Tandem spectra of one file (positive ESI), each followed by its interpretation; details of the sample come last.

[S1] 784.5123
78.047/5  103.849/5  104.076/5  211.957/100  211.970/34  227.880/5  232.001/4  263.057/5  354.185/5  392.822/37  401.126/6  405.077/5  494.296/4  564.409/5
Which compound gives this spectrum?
No confident match or formula. RT = 5.8 min

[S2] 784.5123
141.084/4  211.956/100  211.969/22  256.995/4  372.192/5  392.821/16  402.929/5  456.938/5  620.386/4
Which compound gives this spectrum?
Unassigned. RT = 6.6 min

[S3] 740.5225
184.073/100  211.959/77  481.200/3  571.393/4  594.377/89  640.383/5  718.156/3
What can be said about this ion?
Ion formula C41H75NO8P+; adduct and structure open. Likely class: Glycerophospholipids. Estimated probability 0.95. RT = 6.6 min.
Peak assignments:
184.073: C5H15NO4P+

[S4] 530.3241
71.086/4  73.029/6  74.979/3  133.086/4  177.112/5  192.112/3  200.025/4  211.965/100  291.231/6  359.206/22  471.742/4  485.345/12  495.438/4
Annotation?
No confident match or formula. RT = 6.9 min

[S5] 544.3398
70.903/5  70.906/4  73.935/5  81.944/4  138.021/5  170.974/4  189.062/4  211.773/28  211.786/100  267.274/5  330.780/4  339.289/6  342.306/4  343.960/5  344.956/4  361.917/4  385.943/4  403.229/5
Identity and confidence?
Unassigned. RT = 7.2 min

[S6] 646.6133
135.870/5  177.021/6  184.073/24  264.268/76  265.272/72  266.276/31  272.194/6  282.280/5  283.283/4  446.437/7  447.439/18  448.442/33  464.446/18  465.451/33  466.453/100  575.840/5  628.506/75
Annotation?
ceramide; Cer 18:1;O2/24:2; C42H79NO3; [M+H]+. RT = 7.8 min.
Peak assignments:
464.446: C30H58NO2+
446.437: C30H56NO+
282.280: C18H36NO+
264.268: C18H34N+

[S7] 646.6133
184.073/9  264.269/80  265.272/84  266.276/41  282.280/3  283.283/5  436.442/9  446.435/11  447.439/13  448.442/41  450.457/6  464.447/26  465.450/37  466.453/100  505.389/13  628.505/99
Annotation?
ceramide; Cer 18:1;O2/24:2; C42H79NO3; [M+H]+. RT = 7.9 min.
Peak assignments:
464.447: C30H58NO2+
446.435: C30H56NO+
264.269: C18H34N+

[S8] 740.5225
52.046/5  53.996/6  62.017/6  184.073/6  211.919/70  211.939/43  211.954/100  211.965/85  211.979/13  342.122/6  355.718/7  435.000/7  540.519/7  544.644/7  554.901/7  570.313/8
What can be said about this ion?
No confident match or formula. RT = 8.1 min

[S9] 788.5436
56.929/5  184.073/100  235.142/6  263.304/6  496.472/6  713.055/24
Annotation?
Ion formula C42H79NO10P+; adduct and structure open. Likely class: Glycerophospholipids. Estimated probability 0.97. RT = 9.1 min.
Peak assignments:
496.472: C31H62NO3+
184.073: C5H15NO4P+

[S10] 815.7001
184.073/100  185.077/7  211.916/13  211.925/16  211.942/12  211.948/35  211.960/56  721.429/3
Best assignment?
[M+H]+ of SM 42:1;O2, C47H95N2O6P (rule-based lipid annotation). RT = 9.1 min.
Peak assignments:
184.073: C5H15NO4P+

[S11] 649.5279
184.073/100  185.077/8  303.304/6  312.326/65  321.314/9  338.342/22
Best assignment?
Fragments are those of a sphingomyelin. Mass fits SM 30:0;O2, C35H73N2O6P, as [M+H]+. RT = 9.2 min.
Peak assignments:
338.342: C22H44NO+
312.326: C20H42NO+
303.304: C22H39+
184.073: C5H15NO4P+

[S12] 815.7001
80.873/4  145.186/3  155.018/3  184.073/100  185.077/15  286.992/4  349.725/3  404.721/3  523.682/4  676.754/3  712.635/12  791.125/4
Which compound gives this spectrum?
SM 42:1;O2, C47H95N2O6P, [M+H]+; sphingomyelin by its class-specific fragments. RT = 9.3 min.
Peak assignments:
712.635: C43H87NO4P+
184.073: C5H15NO4P+

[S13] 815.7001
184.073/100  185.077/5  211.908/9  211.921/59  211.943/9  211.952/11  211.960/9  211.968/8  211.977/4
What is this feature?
Fragments are those of a sphingomyelin. Mass fits SM 42:1;O2, C47H95N2O6P, as [M+H]+. Only the total of carbons and double bonds is known. RT = 9.3 min.
Peak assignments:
184.073: C5H15NO4P+

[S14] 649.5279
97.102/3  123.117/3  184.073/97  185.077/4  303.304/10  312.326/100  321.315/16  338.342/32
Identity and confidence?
sphingomyelin; SM 30:0;O2; C35H73N2O6P; [M+H]+. Sum composition; the individual chains are not resolved. RT = 9.3 min.
Peak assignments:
338.342: C22H44NO+
321.315: C22H41O+
312.326: C20H42NO+
303.304: C22H39+
184.073: C5H15NO4P+

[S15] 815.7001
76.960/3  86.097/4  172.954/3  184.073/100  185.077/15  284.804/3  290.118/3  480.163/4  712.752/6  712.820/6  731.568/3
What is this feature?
Level 3: SM 42:1;O2 | C47H95N2O6P | [M+H]+. RT = 9.4 min.
Peak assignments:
184.073: C5H15NO4P+

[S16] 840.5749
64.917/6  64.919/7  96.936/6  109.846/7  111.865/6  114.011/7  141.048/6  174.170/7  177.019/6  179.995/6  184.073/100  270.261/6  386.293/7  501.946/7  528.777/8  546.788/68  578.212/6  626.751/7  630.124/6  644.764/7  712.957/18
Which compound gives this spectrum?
No annotation. RT = 9.5 min

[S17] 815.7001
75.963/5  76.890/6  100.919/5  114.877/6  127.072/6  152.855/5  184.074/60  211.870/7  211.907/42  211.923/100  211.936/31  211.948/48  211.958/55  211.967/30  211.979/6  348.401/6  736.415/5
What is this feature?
Lipid: SM 42:1;O2 (C47H95N2O6P, [M+H]+). RT = 9.5 min.
Peak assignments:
184.074: C5H15NO4P+

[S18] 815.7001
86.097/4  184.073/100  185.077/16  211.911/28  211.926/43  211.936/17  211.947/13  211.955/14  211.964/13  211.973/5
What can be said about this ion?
Fragments are those of a sphingomyelin. Mass fits SM 42:1;O2, C47H95N2O6P, as [M+H]+. RT = 9.8 min.
Peak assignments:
184.073: C5H15NO4P+

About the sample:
Source: Saccharomyces cerevisiae
Acquired on: Q Exactive
Material: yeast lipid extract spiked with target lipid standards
Method: LC-MS PRM, Q Exactive HF, C18 reverse phase
Dataset: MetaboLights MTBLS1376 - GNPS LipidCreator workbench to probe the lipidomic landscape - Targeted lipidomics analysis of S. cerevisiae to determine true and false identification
Tags: GNPS Metabolomics MetaboLights
